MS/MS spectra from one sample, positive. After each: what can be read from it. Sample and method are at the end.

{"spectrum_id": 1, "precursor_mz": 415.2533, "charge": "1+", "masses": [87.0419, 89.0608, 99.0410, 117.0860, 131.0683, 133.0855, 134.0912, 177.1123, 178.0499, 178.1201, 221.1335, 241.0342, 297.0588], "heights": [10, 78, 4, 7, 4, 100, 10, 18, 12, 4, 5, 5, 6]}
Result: [M+H]+ of C18H38O10. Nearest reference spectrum Nonaethylene glycol, OCCOCCOCCOCCOCCOCCOCCOCCOCCO; the fit is partial, so an isomer is as likely. Belongs to Organic oxygen compounds > Organooxygen compounds. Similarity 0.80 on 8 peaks. RT = 2.9 min

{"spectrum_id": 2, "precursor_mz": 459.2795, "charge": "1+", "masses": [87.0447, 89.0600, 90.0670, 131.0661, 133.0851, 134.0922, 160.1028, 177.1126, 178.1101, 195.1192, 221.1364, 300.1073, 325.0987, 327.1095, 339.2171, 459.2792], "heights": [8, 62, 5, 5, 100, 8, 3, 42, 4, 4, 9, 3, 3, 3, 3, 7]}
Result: Level 3: C20H42O11 | [M+H]+ | decaethylene glycol or isomer | OCCOCCOCCOCCOCCOCCOCCOCCOCCOCCO. Class: Organic oxygen compounds > Organooxygen compounds. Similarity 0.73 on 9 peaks. RT = 3.1 min

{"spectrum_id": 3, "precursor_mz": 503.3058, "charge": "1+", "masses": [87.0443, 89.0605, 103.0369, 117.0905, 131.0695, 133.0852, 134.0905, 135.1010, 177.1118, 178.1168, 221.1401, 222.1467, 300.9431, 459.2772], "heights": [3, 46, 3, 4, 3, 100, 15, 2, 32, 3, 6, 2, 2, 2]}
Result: C22H46O12, seen as [M+H]+. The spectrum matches undecaethylene glycol, OCCOCCOCCOCCOCCOCCOCCOCCOCCOCCOCCO (MSI level 2). Compound class: Organic oxygen compounds > Organooxygen compounds. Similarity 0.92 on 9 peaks. RT = 3.2 min

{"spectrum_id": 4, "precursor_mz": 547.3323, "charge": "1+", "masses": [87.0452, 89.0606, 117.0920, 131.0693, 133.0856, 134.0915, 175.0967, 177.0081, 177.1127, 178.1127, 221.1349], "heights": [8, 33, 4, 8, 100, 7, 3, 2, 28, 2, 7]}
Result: Ion formula C24H51O13+; adduct and structure open. Likely class: Organooxygen compounds. Confidence 0.99. RT = 3.3 min

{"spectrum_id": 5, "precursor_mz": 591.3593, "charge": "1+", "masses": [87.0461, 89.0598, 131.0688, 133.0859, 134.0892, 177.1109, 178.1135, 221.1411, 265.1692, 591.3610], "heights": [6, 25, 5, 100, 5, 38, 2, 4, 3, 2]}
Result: Level 3: C26H54O14 | [M+H]+ | HO-PEG13-OH or isomer | OCCOCCOCCOCCOCCOCCOCCOCCOCCOCCOCCOCCOCCO. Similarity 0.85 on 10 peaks. RT = 3.4 min

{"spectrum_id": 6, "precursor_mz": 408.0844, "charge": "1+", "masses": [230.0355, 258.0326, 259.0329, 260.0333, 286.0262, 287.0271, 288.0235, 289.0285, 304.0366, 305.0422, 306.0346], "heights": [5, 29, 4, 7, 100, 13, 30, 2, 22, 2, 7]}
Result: Likely formula C19H18ClNO7 ([M+H]+, ion C19H19ClNO7+). Likely class: Benzene and substituted derivatives. Confidence 0.96. RT = 3.8 min.
Structure candidates for C19H18ClNO7 [M+H]+, most likely first: 0.49 CCOC(=O)c1c(COCC(=O)O)nc(C)c(C(=O)O)c1-c1ccccc1Cl; 0.03 CCOC(=O)c1c(C)nc(CO)c(C(=O)OCC(=O)O)c1-c1ccccc1Cl (in silico); 0.48 none of these

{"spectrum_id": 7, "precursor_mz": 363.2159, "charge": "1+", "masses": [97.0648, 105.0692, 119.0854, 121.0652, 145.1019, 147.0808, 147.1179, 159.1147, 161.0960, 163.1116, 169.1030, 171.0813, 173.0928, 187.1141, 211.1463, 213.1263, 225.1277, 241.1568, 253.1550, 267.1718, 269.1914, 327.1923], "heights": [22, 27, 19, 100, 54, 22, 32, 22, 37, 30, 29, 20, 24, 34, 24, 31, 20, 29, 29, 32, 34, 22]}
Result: [M+H]+ of C21H30O5. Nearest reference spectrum Hydrocortisone, CC12CCC(=O)C=C1CCC1C2C(O)CC2(C)C1CCC2(O)C(=O)CO; the fit is partial, so an isomer is as likely. Compound class: Lipids and lipid-like molecules / Steroids and steroid derivatives. RT = 4.1 min

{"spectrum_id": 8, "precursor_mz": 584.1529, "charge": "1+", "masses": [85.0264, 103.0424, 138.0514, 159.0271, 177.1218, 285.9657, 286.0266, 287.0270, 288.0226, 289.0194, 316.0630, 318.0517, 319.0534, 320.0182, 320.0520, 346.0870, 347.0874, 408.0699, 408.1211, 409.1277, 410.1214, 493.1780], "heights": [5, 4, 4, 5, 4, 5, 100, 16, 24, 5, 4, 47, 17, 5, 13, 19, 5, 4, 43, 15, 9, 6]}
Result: Likely formula C26H30ClNO12 ([M+H]+, ion C26H31ClNO12+). Likely class: Organooxygen compounds. Confidence 0.95. RT = 4.4 min.
Structure candidates for C26H30ClNO12 [M+H]+, most likely first: 0.11 CCOC(=O)c1c(COCCOC2OC(C(=O)O)C(O)C(O)C2O)nc(C)c(C(=O)OC)c1-c1ccccc1Cl (in silico); 0.89 none of these

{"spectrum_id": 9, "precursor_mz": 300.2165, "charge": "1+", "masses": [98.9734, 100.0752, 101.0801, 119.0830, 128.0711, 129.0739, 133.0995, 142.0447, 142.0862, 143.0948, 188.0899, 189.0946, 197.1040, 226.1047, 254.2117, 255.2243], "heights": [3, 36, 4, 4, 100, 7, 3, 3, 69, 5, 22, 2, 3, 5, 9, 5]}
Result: Likely formula C16H29NO4 ([M+H]+, ion C16H30NO4+). Likely class: Carboxylic acids and derivatives. Confidence 0.97. RT = 4.5 min.
Structure candidates for C16H29NO4 [M+H]+, most likely first: 0.22 4-(2-ethylhexoxy)-4-oxo-2-pyrrolidin-1-ylbutanoic acid, CCCCC(CC)COC(=O)CC(C(=O)O)N1CCCC1; 0.08 CCCCC(CC)COC(=O)CCN1CCCC1C(=O)O (in silico); 0.70 none of these

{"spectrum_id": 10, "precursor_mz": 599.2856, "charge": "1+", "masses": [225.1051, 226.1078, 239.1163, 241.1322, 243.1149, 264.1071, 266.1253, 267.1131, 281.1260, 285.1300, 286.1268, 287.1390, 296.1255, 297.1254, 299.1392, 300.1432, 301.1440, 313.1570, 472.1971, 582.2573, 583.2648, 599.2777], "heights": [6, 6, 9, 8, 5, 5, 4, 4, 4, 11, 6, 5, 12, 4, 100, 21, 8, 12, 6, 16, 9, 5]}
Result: Likely formula C34H38N4O6 ([M+H]+, ion C34H39N4O6+). Likely class: Tetrapyrroles and derivatives. Confidence 0.95. RT = 4.7 min

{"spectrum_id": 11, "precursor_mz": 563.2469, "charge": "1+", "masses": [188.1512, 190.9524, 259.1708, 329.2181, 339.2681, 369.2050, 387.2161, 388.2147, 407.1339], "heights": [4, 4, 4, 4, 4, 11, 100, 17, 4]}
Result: Likely formula C27H40O11 ([M+Na]+, ion C27H40NaO11+). Confidence 0.94. RT = 4.9 min.
Structure candidates for C27H40O11 [M+Na]+, most likely first: 0.14 CC12CCC(OC3OC(C(=O)O)C(O)C(O)C3O)CC1CCC1C2C(=O)CC2(C)C1CCC2(O)C(=O)CO; 0.86 none of these

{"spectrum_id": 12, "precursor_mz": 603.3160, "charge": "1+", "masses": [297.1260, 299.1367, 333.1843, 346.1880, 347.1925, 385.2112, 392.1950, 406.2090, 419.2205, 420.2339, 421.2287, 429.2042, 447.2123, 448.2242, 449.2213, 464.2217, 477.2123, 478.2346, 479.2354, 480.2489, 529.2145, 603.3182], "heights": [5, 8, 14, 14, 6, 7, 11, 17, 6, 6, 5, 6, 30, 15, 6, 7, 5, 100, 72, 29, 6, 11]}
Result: Likely formula C34H42N4O6 ([M+H]+, ion C34H43N4O6+). Likely class: Tetrapyrroles and derivatives. Confidence 0.93. RT = 5.0 min

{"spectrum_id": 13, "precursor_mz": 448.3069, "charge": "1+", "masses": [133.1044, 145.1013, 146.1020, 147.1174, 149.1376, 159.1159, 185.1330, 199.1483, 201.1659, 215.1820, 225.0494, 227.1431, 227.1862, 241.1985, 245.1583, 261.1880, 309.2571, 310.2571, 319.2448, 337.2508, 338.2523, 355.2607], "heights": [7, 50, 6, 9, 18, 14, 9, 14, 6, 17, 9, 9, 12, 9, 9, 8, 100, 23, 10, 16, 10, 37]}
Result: Likely formula C26H41NO5 ([M+H]+, ion C26H42NO5+). Likely class: Steroids and steroid derivatives. Confidence 0.90. RT = 5.1 min.
Structure candidates for C26H41NO5 [M+H]+, most likely first: 0.12 CC(CCC(=O)NCC(=O)O)C1CCC2C3CCC4CC(O)CCC4(C)C3CC(=O)C12C (in silico); 0.88 none of these

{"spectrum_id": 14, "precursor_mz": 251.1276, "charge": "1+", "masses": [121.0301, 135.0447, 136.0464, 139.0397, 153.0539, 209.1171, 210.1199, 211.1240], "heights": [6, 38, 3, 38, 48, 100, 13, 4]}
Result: Likely formula C14H18O4 ([M+H]+, ion C14H19O4+). Confidence 0.79. RT = 5.4 min

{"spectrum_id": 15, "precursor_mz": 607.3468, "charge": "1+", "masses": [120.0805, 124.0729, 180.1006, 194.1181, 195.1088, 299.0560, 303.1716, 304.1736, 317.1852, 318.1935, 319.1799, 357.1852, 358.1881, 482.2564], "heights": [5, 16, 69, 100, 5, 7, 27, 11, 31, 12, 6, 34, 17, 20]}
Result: Likely formula C34H46N4O6 ([M+H]+, ion C34H47N4O6+). Likely class: Tetrapyrroles and derivatives. Confidence 0.94. RT = 5.6 min

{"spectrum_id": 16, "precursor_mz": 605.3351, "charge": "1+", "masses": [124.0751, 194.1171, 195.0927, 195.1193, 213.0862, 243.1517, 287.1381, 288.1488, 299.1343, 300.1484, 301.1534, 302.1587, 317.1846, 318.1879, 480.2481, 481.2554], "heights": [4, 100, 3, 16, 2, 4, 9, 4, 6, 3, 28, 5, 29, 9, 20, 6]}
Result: Likely formula C34H44N4O6 ([M+H]+, ion C34H45N4O6+). Likely class: Tetrapyrroles and derivatives. Confidence 0.97. RT = 5.8 min

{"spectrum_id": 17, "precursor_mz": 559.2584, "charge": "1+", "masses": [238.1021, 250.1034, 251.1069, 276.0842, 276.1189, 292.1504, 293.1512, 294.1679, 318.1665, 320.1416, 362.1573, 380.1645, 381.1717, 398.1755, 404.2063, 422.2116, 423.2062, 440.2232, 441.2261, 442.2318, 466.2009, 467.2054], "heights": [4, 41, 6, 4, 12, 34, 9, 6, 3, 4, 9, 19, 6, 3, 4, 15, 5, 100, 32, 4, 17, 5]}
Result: Likely formula C33H35FN2O5 ([M+H]+, ion C33H36FN2O5+). Likely class: Pyrroles. Confidence 0.99. RT = 5.8 min

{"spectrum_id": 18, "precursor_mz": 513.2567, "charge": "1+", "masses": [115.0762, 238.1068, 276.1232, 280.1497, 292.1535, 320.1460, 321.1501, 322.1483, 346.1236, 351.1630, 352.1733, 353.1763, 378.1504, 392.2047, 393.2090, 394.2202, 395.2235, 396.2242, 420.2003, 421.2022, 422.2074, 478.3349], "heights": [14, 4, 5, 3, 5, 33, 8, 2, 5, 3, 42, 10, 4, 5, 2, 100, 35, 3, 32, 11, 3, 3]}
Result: Likely formula C32H33FN2O3 ([M+H]+, ion C32H34FN2O3+). Likely class: Pyrroles. Confidence 0.97. RT = 7.2 min.
Structure candidates for C32H33FN2O3 [M+H]+, most likely first: 0.22 COC(=O)CCCCn1c(-c2ccc(F)cc2)c(-c2ccccc2)c(C(=O)Nc2ccccc2)c1C(C)C (in silico); 0.78 none of these

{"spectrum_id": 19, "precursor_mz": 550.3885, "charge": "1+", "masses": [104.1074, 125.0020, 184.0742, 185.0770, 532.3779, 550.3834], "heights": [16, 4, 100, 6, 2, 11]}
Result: [M+H]+ of LPC 20:1, C28H56NO7P (rule-based lipid annotation). RT = 7.4 min

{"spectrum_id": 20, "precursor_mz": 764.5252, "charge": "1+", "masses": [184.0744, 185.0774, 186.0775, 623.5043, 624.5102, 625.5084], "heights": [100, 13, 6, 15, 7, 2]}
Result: Ion formula C43H75NO8P+; adduct and structure open. Likely class: Glycerophospholipids. Confidence 0.99. RT = 8.8 min

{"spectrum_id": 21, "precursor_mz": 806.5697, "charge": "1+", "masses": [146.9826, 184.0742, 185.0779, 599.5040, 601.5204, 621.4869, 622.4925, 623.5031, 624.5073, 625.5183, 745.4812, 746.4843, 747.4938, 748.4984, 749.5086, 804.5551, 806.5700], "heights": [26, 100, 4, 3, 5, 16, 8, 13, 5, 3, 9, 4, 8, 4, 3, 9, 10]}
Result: Likely formula C46H80NO8P ([M+H]+, ion C46H81NO8P+). Likely class: Glycerophospholipids. Confidence 0.93. RT = 8.8 min

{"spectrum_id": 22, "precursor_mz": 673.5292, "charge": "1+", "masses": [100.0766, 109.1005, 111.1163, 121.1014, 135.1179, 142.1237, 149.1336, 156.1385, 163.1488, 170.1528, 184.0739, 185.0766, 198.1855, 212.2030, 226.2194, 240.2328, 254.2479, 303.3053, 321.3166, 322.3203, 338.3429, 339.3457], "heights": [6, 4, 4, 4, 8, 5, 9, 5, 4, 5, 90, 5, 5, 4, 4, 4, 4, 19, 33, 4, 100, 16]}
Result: [M+H]+ of SM 32:2;O2, C37H73N2O6P (rule-based lipid annotation). RT = 9.1 min

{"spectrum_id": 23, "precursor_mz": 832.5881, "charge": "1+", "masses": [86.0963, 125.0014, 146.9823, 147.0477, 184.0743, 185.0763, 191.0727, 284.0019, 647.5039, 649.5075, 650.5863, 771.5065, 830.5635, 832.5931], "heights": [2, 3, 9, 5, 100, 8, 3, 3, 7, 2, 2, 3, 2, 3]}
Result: Likely formula C48H82NO8P ([M+H]+, ion C48H83NO8P+). Likely class: Glycerophospholipids. Confidence 0.96. RT = 9.3 min

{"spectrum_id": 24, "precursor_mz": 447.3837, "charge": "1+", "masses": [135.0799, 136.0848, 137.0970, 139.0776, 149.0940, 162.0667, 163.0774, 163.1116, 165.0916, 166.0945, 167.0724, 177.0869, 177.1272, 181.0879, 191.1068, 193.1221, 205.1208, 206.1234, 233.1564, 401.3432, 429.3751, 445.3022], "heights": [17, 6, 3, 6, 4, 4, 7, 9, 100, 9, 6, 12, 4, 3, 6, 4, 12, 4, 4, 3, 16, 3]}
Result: Ion formula C29H51O3+; adduct and structure open. Likely class: Prenol lipids. Confidence 1.00. RT = 9.9 min

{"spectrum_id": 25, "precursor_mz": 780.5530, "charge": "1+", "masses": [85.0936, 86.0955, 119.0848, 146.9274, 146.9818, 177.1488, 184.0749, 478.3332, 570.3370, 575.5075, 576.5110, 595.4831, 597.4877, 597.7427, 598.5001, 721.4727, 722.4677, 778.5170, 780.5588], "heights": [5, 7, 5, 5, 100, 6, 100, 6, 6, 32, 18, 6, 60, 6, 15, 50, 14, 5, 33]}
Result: Ion formula C42H80NNaO8P+; adduct and structure open. Likely class: Glycerophospholipids. Confidence 0.99. RT = 11.6 min

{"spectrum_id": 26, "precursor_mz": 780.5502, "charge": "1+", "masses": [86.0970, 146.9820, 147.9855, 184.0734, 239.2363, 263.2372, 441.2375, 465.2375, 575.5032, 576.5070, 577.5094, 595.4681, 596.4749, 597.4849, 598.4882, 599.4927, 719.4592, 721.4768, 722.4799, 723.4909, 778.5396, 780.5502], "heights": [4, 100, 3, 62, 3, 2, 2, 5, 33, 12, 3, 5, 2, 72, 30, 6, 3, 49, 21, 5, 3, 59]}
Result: Ion formula C42H80NNaO8P+; adduct and structure open. Likely class: Glycerophospholipids. Confidence 0.97. RT = 12.1 min

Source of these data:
Organism or sample type: Homo sapiens
MS platform: maXis
Sample metadata: material: plasma
Dataset: S aureus infection biomarkers
